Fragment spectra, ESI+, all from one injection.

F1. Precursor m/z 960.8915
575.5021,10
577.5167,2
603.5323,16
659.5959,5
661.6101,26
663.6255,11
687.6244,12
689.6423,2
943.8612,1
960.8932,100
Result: Lipid: TG 58:2 (C61H114O6, [M+NH4]+). tR 11.4 min.
Peak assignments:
  575.5021 = C37H67O4+
  577.5167 = C37H69O4+
  603.5323 = C39H71O4+
  659.5959 = C43H79O4+
  661.6101 = C43H81O4+
  663.6255 = C43H83O4+
  687.6244 = C45H83O4+
  689.6423 = C45H85O4+
  960.8932 = precursor

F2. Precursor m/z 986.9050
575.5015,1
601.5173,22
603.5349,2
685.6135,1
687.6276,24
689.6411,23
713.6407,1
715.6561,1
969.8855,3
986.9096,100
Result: Lipid: TG 60:3 (C63H116O6, [M+NH4]+). tR 11.4 min.
Peak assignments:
  601.5173 = C39H69O4+
  603.5349 = C39H71O4+
  685.6135 = C45H81O4+
  687.6276 = C45H83O4+
  689.6411 = C45H85O4+
  713.6407 = C47H85O4+
  969.8855 = C63H117O6+ (NH3 lost)
  986.9096 = precursor

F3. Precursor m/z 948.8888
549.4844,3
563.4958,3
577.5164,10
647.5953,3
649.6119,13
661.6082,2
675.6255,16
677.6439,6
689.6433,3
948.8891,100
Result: [M+NH4]+ of TG 57:1, C60H114O6 (rule-based lipid annotation). Sum composition; the individual chains are not resolved. tR 11.5 min.
Peak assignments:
  549.4844 = C35H65O4+
  577.5164 = C37H69O4+
  647.5953 = C42H79O4+
  649.6119 = C42H81O4+
  661.6082 = C43H81O4+
  675.6255 = C44H83O4+
  677.6439 = C44H85O4+
  689.6433 = C45H85O4+
  948.8891 = precursor

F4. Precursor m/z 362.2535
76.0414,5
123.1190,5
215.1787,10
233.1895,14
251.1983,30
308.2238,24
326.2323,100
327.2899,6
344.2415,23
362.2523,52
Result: Ion C18H36NO6+, likely [M+H]+ of C18H35NO6; structure open. Likely class: Carboxylic acids and derivatives. tR 11.5 min.
Peak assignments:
  215.1787 = C16H23+
  233.1895 = C16H25O+
  308.2238 = C18H30NO3+ (3 H2O lost)
  326.2323 = C18H32NO4+ (2 H2O lost)
  344.2415 = C18H34NO5+ (H2O lost)
  362.2523 = precursor
Structure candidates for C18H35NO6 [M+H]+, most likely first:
  O=C(O)CNC(=O)CCCCCCCC(O)C(O)CCCCCCO (in silico): 0.19
  other: 0.81

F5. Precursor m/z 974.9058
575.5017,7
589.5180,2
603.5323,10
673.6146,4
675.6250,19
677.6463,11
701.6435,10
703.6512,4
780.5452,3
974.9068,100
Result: [M+NH4]+ of TG 59:2, C62H116O6 (rule-based lipid annotation). tR 11.5 min.
Peak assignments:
  575.5017 = C37H67O4+
  589.5180 = C38H69O4+
  603.5323 = C39H71O4+
  673.6146 = C44H81O4+
  675.6250 = C44H83O4+
  677.6463 = C44H85O4+
  701.6435 = C46H85O4+
  703.6512 = C45H85NO4+•
  974.9068 = precursor

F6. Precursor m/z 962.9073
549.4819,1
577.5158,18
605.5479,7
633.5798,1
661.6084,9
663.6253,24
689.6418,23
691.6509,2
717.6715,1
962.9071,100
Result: Lipid: TG 58:1 (C61H116O6, [M+NH4]+). tR 11.6 min.
Peak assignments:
  577.5158 = C37H69O4+
  605.5479 = C39H73O4+
  661.6084 = C43H81O4+
  663.6253 = C43H83O4+
  689.6418 = C45H85O4+
  962.9071 = precursor

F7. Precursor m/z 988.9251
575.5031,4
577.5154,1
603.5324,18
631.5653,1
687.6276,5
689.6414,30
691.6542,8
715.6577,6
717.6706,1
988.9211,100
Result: Level 3: TG 60:2 | C63H118O6 | [M+NH4]+. tR 11.7 min.
Peak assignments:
  575.5031 = C37H67O4+
  577.5154 = C37H69O4+
  603.5324 = C39H71O4+
  631.5653 = C41H75O4+
  687.6276 = C45H83O4+
  689.6414 = C45H85O4+
  715.6577 = C47H87O4+
  717.6706 = C47H89O4+
  988.9211 = precursor

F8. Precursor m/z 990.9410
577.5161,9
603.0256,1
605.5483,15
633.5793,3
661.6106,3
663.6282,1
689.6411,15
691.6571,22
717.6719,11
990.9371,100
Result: [M+NH4]+ of TG 60:1, C63H120O6 (rule-based lipid annotation). Sum composition; the individual chains are not resolved. tR 11.9 min.
Peak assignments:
  577.5161 = C37H69O4+
  605.5483 = C39H73O4+
  633.5793 = C41H77O4+
  661.6106 = C43H81O4+
  689.6411 = C45H85O4+
  691.6571 = C45H87O4+
  717.6719 = C47H89O4+
  990.9371 = precursor

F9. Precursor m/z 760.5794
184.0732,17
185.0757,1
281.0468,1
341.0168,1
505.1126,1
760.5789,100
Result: Lipid: PC 34:1 (C42H82NO8P, [M+H]+). tR 17.1 min.
Peak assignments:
  184.0732 = C5H15NO4P+
  760.5789 = precursor

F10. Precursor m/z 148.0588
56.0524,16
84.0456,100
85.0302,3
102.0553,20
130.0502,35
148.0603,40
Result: glutamic acid, NC(CCC(=O)O)C(=O)O; C5H9NO4, [M+H]+. No standard was run. Likely class: Carboxylic acids and derivatives. tR 17.9 min.
Peak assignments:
  84.0456 = C4H6NO+ (CH2O2 + H2O lost)
  102.0553 = C4H8NO2+ (CH2O2 lost)
  130.0502 = C5H8NO3+ (H2O lost)
  148.0603 = precursor
Structure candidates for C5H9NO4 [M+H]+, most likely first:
  glutamic acid, NC(CCC(=O)O)C(=O)O: 0.93
  other: 0.07

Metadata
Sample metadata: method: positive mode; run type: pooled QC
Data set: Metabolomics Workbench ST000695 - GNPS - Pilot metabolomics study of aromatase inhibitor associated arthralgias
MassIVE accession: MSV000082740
